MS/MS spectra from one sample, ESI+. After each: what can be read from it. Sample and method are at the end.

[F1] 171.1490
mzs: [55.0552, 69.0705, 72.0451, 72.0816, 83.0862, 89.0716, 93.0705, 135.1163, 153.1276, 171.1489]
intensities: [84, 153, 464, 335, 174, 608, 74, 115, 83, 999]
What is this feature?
C9H19N2O+; most likely C9H18N2O as [M+H]+. No structure assigned. Estimated probability 0.92. tR 471 s.
Peak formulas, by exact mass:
m/z 171.1489 precursor
m/z 93.0705 C7H9+ (C2H10N2O lost)
m/z 89.0716 C3H9N2O+ (C6H10 lost)
m/z 83.0862 C6H11+ (C3H8N2O lost)
m/z 72.0816 C4H10N+ (C5H9NO lost)
m/z 72.0451 C3H6NO+ (C6H13N lost)
m/z 69.0705 C5H9+
m/z 55.0552 C4H7+
Possible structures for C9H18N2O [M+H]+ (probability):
30% 3-Cyclohexyl-1,1-dimethylurea, CN(C)C(=O)NC1CCCCC1
70% something else

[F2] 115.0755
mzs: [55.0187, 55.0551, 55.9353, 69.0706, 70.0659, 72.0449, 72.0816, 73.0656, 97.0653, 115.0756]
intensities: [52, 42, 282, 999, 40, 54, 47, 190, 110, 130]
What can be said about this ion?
C6H11O2+; most likely C6H10O2 as [M+H]+. No structure assigned. Likely class: Lactones. Estimated probability 0.96. tR 475 s.
Peak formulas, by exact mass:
m/z 115.0756 precursor
m/z 97.0653 C6H9O+ (H2O lost)
m/z 73.0656 C4H9O+ (C2H2O lost)
m/z 69.0706 C5H9+ (CH2O2 lost)
m/z 55.0551 C4H7+ (C2H4O2 lost)
m/z 55.0187 C3H3O+ (C3H8O lost)
Possible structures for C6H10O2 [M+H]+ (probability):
16% Caprolactone, O=C1CCCCCO1
5% 5-Hexanolide, CC1CCCC(=O)O1
4% Gamma-Caprolactone, CCC1CCC(=O)O1
75% something else

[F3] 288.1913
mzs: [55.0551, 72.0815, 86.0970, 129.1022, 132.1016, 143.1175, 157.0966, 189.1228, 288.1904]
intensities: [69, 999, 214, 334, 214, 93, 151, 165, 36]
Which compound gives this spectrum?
C13H26N3O4+; most likely C13H25N3O4 as [M+H]+. No structure assigned. Likely class: Polypeptides. Estimated probability 1.00. tR 475 s.
Peak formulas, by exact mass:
m/z 288.1904 precursor
m/z 143.1175 C7H15N2O+
m/z 132.1016 C6H14NO2+
m/z 129.1022 C6H13N2O+
m/z 86.0970 C5H12N+
m/z 72.0815 C4H10N+
m/z 55.0551 C4H7+
Possible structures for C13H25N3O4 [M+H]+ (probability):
36% Val-Gly-Ile, CCC(C)C(NC(=O)CNC(=O)C(N)C(C)C)C(=O)O
9% Val-Gly-Leu, CC(C)CC(NC(=O)CNC(=O)C(N)C(C)C)C(=O)O
55% something else

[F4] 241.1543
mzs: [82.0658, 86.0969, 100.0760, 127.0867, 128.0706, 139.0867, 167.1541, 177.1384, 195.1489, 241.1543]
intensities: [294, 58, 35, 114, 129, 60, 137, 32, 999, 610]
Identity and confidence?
C12H21N2O3+; most likely C12H20N2O3 as [M+H]+. No structure assigned. Likely class: Carboxylic acids and derivatives. Estimated probability 0.95. tR 481 s.
Peak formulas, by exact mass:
m/z 241.1543 precursor
m/z 195.1489 C11H19N2O+ (CH2O2 lost)
m/z 167.1541 C10H19N2+ (C2H2O3 lost)
m/z 139.0867 C7H11N2O+
m/z 128.0706 C6H10NO2+
m/z 127.0867 C6H11N2O+
m/z 86.0969 C5H12N+
m/z 82.0658 C5H8N+
Possible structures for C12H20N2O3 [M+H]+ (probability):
13% CCC(C)C(NC(=O)C1=NCCCC1)C(=O)O (in silico)
5% CC(C)CC(NC(=O)C1=NCCCC1)C(=O)O (in silico)
3% CCC(C)C(NC(=O)C(C)=C1CNC1)C(=O)O
79% something else

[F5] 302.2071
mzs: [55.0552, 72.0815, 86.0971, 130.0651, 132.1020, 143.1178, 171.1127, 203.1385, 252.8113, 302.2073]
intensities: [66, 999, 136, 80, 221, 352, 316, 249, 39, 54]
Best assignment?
C14H28N3O4+; most likely C14H27N3O4 as [M+H]+. No structure assigned. Estimated probability 0.95. tR 483 s.
Peak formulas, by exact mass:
m/z 302.2073 precursor
m/z 171.1127 C8H15N2O2+
m/z 143.1178 C7H15N2O+
m/z 132.1020 C6H14NO2+
m/z 130.0651 C9H8N+
m/z 86.0971 C5H12N+
m/z 72.0815 C4H10N+
m/z 55.0552 C4H7+
Possible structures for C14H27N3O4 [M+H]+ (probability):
17% Ala-Val-Ile, CCC(C)C(NC(=O)C(NC(=O)C(C)N)C(C)C)C(=O)O
12% Ala-Val-Leu, CC(C)CC(NC(=O)C(NC(=O)C(C)N)C(C)C)C(=O)O
71% something else

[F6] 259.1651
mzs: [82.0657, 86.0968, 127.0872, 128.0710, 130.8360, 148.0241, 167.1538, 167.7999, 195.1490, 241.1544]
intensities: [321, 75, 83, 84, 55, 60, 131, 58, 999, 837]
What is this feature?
C12H23N2O4+; most likely C12H22N2O4 as [M+H]+. No structure assigned. Likely class: Carboxylic acids and derivatives. Estimated probability 0.94. tR 484 s.
Peak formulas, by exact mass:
m/z 195.1490 C11H19N2O+ (CH2O2 + H2O lost)
m/z 128.0710 C6H10NO2+
m/z 127.0872 C6H11N2O+
m/z 86.0968 C5H12N+
m/z 82.0657 C5H8N+

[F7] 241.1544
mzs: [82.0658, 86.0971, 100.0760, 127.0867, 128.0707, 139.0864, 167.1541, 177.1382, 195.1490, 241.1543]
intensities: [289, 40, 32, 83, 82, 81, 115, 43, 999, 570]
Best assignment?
C12H21N2O3+; most likely C12H20N2O3 as [M+H]+. No structure assigned. Likely class: Carboxylic acids and derivatives. Estimated probability 0.95. tR 492 s.
Peak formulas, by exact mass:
m/z 241.1543 precursor
m/z 195.1490 C11H19N2O+ (CH2O2 lost)
m/z 177.1382 C11H17N2+ (CH2O2 + H2O lost)
m/z 167.1541 C10H19N2+ (C2H2O3 lost)
m/z 139.0864 C7H11N2O+
m/z 128.0707 C6H10NO2+
m/z 127.0867 C6H11N2O+
m/z 82.0658 C5H8N+
Possible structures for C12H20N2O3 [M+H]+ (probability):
13% CCC(C)C(NC(=O)C1=NCCCC1)C(=O)O (in silico)
5% CC(C)CC(NC(=O)C1=NCCCC1)C(=O)O (in silico)
3% CCC(C)C(NC(=O)C(C)=C1CNC1)C(=O)O
79% something else

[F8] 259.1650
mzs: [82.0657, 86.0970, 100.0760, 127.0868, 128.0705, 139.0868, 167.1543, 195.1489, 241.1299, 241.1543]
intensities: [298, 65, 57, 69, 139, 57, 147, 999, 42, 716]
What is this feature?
C12H23N2O4+; most likely C12H22N2O4 as [M+H]+. No structure assigned. Likely class: Carboxylic acids and derivatives. Estimated probability 0.94. tR 507 s.
Peak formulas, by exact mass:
m/z 195.1489 C11H19N2O+ (CH2O2 + H2O lost)
m/z 167.1543 C10H19N2+ (C2H4O4 lost)
m/z 139.0868 C7H11N2O+
m/z 128.0705 C6H10NO2+
m/z 127.0868 C6H11N2O+
m/z 100.0760 C5H10NO+
m/z 86.0970 C5H12N+
m/z 82.0657 C5H8N+

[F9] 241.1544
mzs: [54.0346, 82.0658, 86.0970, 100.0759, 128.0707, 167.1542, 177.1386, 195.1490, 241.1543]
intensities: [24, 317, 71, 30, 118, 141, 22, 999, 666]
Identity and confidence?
C12H21N2O3+; most likely C12H20N2O3 as [M+H]+. No structure assigned. Likely class: Carboxylic acids and derivatives. Estimated probability 0.95. tR 515 s.
Peak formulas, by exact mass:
m/z 241.1543 precursor
m/z 195.1490 C11H19N2O+ (CH2O2 lost)
m/z 167.1542 C10H19N2+ (C2H2O3 lost)
m/z 128.0707 C6H10NO2+
m/z 86.0970 C5H12N+
m/z 82.0658 C5H8N+
Possible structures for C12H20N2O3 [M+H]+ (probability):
13% CCC(C)C(NC(=O)C1=NCCCC1)C(=O)O (in silico)
5% CC(C)CC(NC(=O)C1=NCCCC1)C(=O)O (in silico)
3% CCC(C)C(NC(=O)C(C)=C1CNC1)C(=O)O
79% something else

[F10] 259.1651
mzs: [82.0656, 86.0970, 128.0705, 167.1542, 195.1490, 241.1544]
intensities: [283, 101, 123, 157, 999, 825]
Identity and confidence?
C12H23N2O4+; most likely C12H22N2O4 as [M+H]+. No structure assigned. Likely class: Carboxylic acids and derivatives. Estimated probability 0.94. tR 518 s.
Peak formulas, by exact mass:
m/z 195.1490 C11H19N2O+ (CH2O2 + H2O lost)
m/z 167.1542 C10H19N2+ (C2H4O4 lost)
m/z 128.0705 C6H10NO2+
m/z 86.0970 C5H12N+
m/z 82.0656 C5H8N+

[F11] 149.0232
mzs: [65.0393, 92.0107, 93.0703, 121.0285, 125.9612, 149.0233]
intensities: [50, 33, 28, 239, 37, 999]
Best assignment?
The ion is C8H5O3+. Estimated probability 1.00. tR 519 s.
Peak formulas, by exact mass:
m/z 149.0233 precursor
m/z 121.0285 C7H5O2+ (CO lost)
m/z 65.0393 C5H5+ (C3O3 lost)

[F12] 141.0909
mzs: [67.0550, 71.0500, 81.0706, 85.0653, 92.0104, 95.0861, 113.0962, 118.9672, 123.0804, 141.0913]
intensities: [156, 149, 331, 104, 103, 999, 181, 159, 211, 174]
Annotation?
The ion is C8H13O2+. May be an in-source fragment. Estimated probability 1.00. tR 535 s.
Peak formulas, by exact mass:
m/z 141.0913 precursor
m/z 123.0804 C8H11O+ (H2O lost)
m/z 113.0962 C7H13O+ (CO lost)
m/z 95.0861 C7H11+ (CH2O2 lost)
m/z 85.0653 C5H9O+ (C3H4O lost)
m/z 81.0706 C6H9+ (C2H4O2 lost)
m/z 71.0500 C4H7O+ (C4H6O lost)
m/z 67.0550 C5H7+ (C3H6O2 lost)

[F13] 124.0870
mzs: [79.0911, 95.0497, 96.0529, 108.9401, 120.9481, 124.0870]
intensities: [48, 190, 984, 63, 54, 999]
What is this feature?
Unassigned. tR 552 s.

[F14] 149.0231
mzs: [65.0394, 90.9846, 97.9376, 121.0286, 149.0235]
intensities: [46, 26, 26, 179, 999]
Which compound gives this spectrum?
The ion is C8H5O3+. Estimated probability 1.00. tR 553 s.
Peak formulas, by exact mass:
m/z 149.0235 precursor
m/z 121.0286 C7H5O2+ (CO lost)
m/z 65.0394 C5H5+ (C3O3 lost)

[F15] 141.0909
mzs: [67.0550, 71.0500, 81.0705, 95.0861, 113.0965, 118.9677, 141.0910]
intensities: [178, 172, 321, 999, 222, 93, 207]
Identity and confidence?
The ion is C8H13O2+. Estimated probability 1.00. tR 554 s.
Peak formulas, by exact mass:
m/z 141.0910 precursor
m/z 113.0965 C7H13O+ (CO lost)
m/z 95.0861 C7H11+ (CH2O2 lost)
m/z 81.0705 C6H9+ (C2H4O2 lost)
m/z 71.0500 C4H7O+ (C4H6O lost)
m/z 67.0550 C5H7+ (C3H6O2 lost)
Possible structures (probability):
9% 5-Oxooctanoic acid, CCCC(=O)CCCC(=O)O as [M+H-H2O]+
4% 4-methyl-5-propyl-3H-furan-2-one, CCCC1=C(C)CC(=O)O1 as [M+H]+
4% 2,2,4,4-Tetramethylcyclobutanedione, CC1(C)C(=O)C(C)(C)C1=O as [M+H]+
83% something else

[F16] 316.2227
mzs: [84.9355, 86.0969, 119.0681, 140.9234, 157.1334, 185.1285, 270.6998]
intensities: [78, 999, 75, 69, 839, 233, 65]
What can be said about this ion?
C15H30N3O4+; most likely C15H29N3O4 as [M+H]+. No structure assigned. Estimated probability 0.97. tR 563 s.
Peak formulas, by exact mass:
m/z 185.1285 C9H17N2O2+
m/z 157.1334 C8H17N2O+
m/z 86.0969 C5H12N+
Possible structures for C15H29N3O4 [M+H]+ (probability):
8% Ala-Ile-Ile, CCC(C)C(NC(=O)C(NC(=O)C(C)N)C(C)CC)C(=O)O
6% Ala-Ile-Leu, CCC(C)C(NC(=O)C(C)N)C(=O)NC(CC(C)C)C(=O)O
5% Ala-Leu-Ile, CCC(C)C(NC(=O)C(CC(C)C)NC(=O)C(C)N)C(=O)O
3% Ala-Leu-Leu, CC(C)CC(NC(=O)C(CC(C)C)NC(=O)C(C)N)C(=O)O
78% something else

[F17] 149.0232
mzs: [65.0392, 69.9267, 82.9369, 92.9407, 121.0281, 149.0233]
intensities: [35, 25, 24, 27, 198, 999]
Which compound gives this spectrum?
The ion is C8H5O3+. Estimated probability 0.99. tR 564 s.
Peak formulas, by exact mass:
m/z 149.0233 precursor
m/z 121.0281 C7H5O2+ (CO lost)
m/z 65.0392 C5H5+ (C3O3 lost)

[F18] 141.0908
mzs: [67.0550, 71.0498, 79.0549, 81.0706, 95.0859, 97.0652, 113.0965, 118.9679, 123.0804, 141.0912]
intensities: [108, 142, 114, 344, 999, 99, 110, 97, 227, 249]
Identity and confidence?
The ion is C8H13O2+. Estimated probability 1.00. tR 574 s.
Peak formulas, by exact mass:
m/z 141.0912 precursor
m/z 123.0804 C8H11O+ (H2O lost)
m/z 113.0965 C7H13O+ (CO lost)
m/z 97.0652 C6H9O+ (C2H4O lost)
m/z 95.0859 C7H11+ (CH2O2 lost)
m/z 81.0706 C6H9+ (C2H4O2 lost)
m/z 79.0549 C6H7+ (C2H6O2 lost)
m/z 71.0498 C4H7O+ (C4H6O lost)
m/z 67.0550 C5H7+ (C3H6O2 lost)
Possible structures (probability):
9% 5-Oxooctanoic acid, CCCC(=O)CCCC(=O)O as [M+H-H2O]+
4% 4-methyl-5-propyl-3H-furan-2-one, CCCC1=C(C)CC(=O)O1 as [M+H]+
4% 2,2,4,4-Tetramethylcyclobutanedione, CC1(C)C(=O)C(C)(C)C1=O as [M+H]+
83% something else

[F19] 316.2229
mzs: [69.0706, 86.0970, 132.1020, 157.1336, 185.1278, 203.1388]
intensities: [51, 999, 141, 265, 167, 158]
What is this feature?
C15H30N3O4+; most likely C15H29N3O4 as [M+H]+. No structure assigned. Estimated probability 1.00. tR 586 s.
Peak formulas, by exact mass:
m/z 203.1388 C9H19N2O3+
m/z 157.1336 C8H17N2O+
m/z 132.1020 C6H14NO2+
m/z 86.0970 C5H12N+
m/z 69.0706 C5H9+
Possible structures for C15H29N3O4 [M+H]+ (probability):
13% Leu-Ala-Leu, CC(C)CC(N)C(=O)NC(C)C(=O)NC(CC(C)C)C(=O)O
87% something else

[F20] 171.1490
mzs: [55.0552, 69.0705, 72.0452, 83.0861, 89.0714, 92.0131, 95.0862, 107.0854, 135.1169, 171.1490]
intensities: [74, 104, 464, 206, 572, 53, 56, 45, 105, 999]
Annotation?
C9H19N2O+; most likely C9H18N2O as [M+H]+. No structure assigned. Estimated probability 0.91. tR 595 s.
Peak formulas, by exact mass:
m/z 171.1490 precursor
m/z 107.0854 C8H11+ (CH8N2O lost)
m/z 95.0862 C7H11+ (C2H8N2O lost)
m/z 89.0714 C3H9N2O+ (C6H10 lost)
m/z 83.0861 C6H11+ (C3H8N2O lost)
m/z 72.0452 C3H6NO+ (C6H13N lost)
m/z 69.0705 C5H9+
m/z 55.0552 C4H7+
Possible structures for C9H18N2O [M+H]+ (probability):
49% 3-Cyclohexyl-1,1-dimethylurea, CN(C)C(=O)NC1CCCCC1
51% something else

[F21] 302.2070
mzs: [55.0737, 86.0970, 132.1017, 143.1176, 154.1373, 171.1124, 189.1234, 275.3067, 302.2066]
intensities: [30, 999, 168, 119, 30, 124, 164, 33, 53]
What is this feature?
C14H28N3O4+; most likely C14H27N3O4 as [M+H]+. No structure assigned. Estimated probability 0.97. tR 595 s.
Peak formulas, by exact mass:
m/z 302.2066 precursor
m/z 189.1234 C8H17N2O3+
m/z 171.1124 C8H15N2O2+
m/z 143.1176 C7H15N2O+
m/z 132.1017 C6H14NO2+
m/z 86.0970 C5H12N+
Possible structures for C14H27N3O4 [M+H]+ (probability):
13% CC(C)CC(N)C(=O)NCC(=O)NC(CC(C)C)C(=O)O
8% Leu-Gly-Ile, CCC(C)C(NC(=O)CNC(=O)C(N)CC(C)C)C(=O)O
7% Ile-Gly-Leu, CCC(C)C(N)C(=O)NCC(=O)NC(CC(C)C)C(=O)O
5% Ile-Gly-Ile, CCC(C)C(N)C(=O)NCC(=O)NC(C(=O)O)C(C)CC
67% something else

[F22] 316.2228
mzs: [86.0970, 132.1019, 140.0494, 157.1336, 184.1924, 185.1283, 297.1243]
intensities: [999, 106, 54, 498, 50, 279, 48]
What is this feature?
C15H30N3O4+; most likely C15H29N3O4 as [M+H]+. No structure assigned. Estimated probability 0.98. tR 597 s.
Peak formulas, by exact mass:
m/z 185.1283 C9H17N2O2+
m/z 157.1336 C8H17N2O+
m/z 140.0494 C10H6N+
m/z 132.1019 C6H14NO2+
m/z 86.0970 C5H12N+
Possible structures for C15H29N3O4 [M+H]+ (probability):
8% Ala-Ile-Ile, CCC(C)C(NC(=O)C(NC(=O)C(C)N)C(C)CC)C(=O)O
6% Ala-Ile-Leu, CCC(C)C(NC(=O)C(C)N)C(=O)NC(CC(C)C)C(=O)O
5% Ala-Leu-Ile, CCC(C)C(NC(=O)C(CC(C)C)NC(=O)C(C)N)C(=O)O
3% Ala-Leu-Leu, CC(C)CC(NC(=O)C(CC(C)C)NC(=O)C(C)N)C(=O)O
78% something else

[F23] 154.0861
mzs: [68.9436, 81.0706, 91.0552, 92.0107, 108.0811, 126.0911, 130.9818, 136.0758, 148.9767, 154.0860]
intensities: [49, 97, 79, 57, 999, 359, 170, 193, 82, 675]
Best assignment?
The ion is C8H12NO2+. Estimated probability 1.00. tR 601 s.
Peak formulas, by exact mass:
m/z 154.0860 precursor
m/z 136.0758 C8H10NO+ (H2O lost)
m/z 126.0911 C7H12NO+ (CO lost)
m/z 108.0811 C7H10N+ (CH2O2 lost)
m/z 91.0552 C7H7+ (CH5NO2 lost)
m/z 81.0706 C6H9+ (C2H3NO2 lost)

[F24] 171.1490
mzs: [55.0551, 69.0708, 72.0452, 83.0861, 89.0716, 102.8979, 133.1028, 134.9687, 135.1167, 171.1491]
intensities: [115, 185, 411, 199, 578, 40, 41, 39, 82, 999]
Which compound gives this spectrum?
C9H19N2O+; most likely C9H18N2O as [M+H]+. No structure assigned. Estimated probability 0.90. tR 640 s.
Peak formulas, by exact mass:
m/z 171.1491 precursor
m/z 89.0716 C3H9N2O+ (C6H10 lost)
m/z 83.0861 C6H11+ (C3H8N2O lost)
m/z 72.0452 C3H6NO+ (C6H13N lost)
m/z 69.0708 C5H9+
m/z 55.0551 C4H7+
Possible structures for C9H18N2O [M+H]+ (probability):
49% 3-Cyclohexyl-1,1-dimethylurea, CN(C)C(=O)NC1CCCCC1
51% something else

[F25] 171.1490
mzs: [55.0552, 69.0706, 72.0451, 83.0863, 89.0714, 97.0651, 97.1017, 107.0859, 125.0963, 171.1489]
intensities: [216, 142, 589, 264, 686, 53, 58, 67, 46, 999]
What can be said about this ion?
C9H19N2O+; most likely C9H18N2O as [M+H]+. No structure assigned. Estimated probability 0.91. tR 652 s.
Peak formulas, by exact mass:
m/z 171.1489 precursor
m/z 125.0963 C8H13O+ (CH6N2 lost)
m/z 107.0859 C8H11+ (CH8N2O lost)
m/z 97.1017 C7H13+ (C2H6N2O lost)
m/z 97.0651 C6H9O+ (C3H10N2 lost)
m/z 89.0714 C3H9N2O+ (C6H10 lost)
m/z 83.0863 C6H11+ (C3H8N2O lost)
m/z 72.0451 C3H6NO+ (C6H13N lost)
m/z 69.0706 C5H9+
m/z 55.0552 C4H7+
Possible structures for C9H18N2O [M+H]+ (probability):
49% 3-Cyclohexyl-1,1-dimethylurea, CN(C)C(=O)NC1CCCCC1
51% something else

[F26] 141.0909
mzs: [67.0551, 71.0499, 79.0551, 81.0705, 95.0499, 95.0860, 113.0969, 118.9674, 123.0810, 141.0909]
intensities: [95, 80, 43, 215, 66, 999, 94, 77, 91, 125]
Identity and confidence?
The ion is C8H13O2+. Estimated probability 1.00. tR 660 s.
Peak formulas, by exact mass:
m/z 141.0909 precursor
m/z 123.0810 C8H11O+ (H2O lost)
m/z 113.0969 C7H13O+ (CO lost)
m/z 95.0860 C7H11+ (CH2O2 lost)
m/z 95.0499 C6H7O+ (C2H6O lost)
m/z 81.0705 C6H9+ (C2H4O2 lost)
m/z 79.0551 C6H7+ (C2H6O2 lost)
m/z 71.0499 C4H7O+ (C4H6O lost)
m/z 67.0551 C5H7+ (C3H6O2 lost)

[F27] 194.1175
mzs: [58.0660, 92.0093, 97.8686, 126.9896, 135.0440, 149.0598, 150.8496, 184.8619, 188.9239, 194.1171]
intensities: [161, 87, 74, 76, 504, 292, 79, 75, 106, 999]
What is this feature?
The ion is C11H16NO2+. Estimated probability 0.99. tR 673 s.
Peak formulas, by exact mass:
m/z 194.1171 precursor
m/z 149.0598 C9H9O2+ (C2H7N lost)
m/z 135.0440 C8H7O2+ (C3H9N lost)
m/z 58.0660 C3H8N+
Possible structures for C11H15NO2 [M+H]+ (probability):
39% 3,4-Methylenedioxy-N-methylamphetamine (MDMA), CNC(C)Cc1ccc2c(c1)OCO2
7% 1,3-Benzodioxolylbutanamine, CCC(N)Cc1ccc2c(c1)OCO2
6% Lobivine, CN(C)CCc1ccc2c(c1)OCO2
4% 3,4-Methylenedioxyphentermine, CC(C)(N)Cc1ccc2c(c1)OCO2
44% something else

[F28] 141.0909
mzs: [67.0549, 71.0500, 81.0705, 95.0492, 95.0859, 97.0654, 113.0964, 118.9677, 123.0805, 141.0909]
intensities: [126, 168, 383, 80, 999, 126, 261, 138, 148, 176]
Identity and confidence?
The ion is C8H13O2+. Estimated probability 1.00. tR 675 s.
Peak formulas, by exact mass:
m/z 141.0909 precursor
m/z 123.0805 C8H11O+ (H2O lost)
m/z 113.0964 C7H13O+ (CO lost)
m/z 97.0654 C6H9O+ (C2H4O lost)
m/z 95.0859 C7H11+ (CH2O2 lost)
m/z 95.0492 C6H7O+ (C2H6O lost)
m/z 81.0705 C6H9+ (C2H4O2 lost)
m/z 71.0500 C4H7O+ (C4H6O lost)
m/z 67.0549 C5H7+ (C3H6O2 lost)

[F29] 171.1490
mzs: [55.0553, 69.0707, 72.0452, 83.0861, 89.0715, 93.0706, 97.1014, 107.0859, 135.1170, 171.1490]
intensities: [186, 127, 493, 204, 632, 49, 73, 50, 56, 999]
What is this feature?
C9H19N2O+; most likely C9H18N2O as [M+H]+. No structure assigned. Estimated probability 0.91. tR 686 s.
Peak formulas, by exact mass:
m/z 171.1490 precursor
m/z 107.0859 C8H11+ (CH8N2O lost)
m/z 97.1014 C7H13+ (C2H6N2O lost)
m/z 93.0706 C7H9+ (C2H10N2O lost)
m/z 89.0715 C3H9N2O+ (C6H10 lost)
m/z 83.0861 C6H11+ (C3H8N2O lost)
m/z 72.0452 C3H6NO+ (C6H13N lost)
m/z 69.0707 C5H9+
m/z 55.0553 C4H7+
Possible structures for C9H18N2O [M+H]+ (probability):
49% 3-Cyclohexyl-1,1-dimethylurea, CN(C)C(=O)NC1CCCCC1
51% something else

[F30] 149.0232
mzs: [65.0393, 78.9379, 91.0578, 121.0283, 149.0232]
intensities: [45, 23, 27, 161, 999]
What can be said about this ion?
The ion is C8H5O3+. Estimated probability 1.00. tR 689 s.
Peak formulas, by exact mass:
m/z 149.0232 precursor
m/z 121.0283 C7H5O2+ (CO lost)
m/z 65.0393 C5H5+ (C3O3 lost)

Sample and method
MS platform: Q Exactive
Study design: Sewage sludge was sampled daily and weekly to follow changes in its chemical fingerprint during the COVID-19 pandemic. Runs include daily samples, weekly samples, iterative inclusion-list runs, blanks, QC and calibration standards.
Material: sewage sludge
Method: iterative inclusion list acquisition
Project: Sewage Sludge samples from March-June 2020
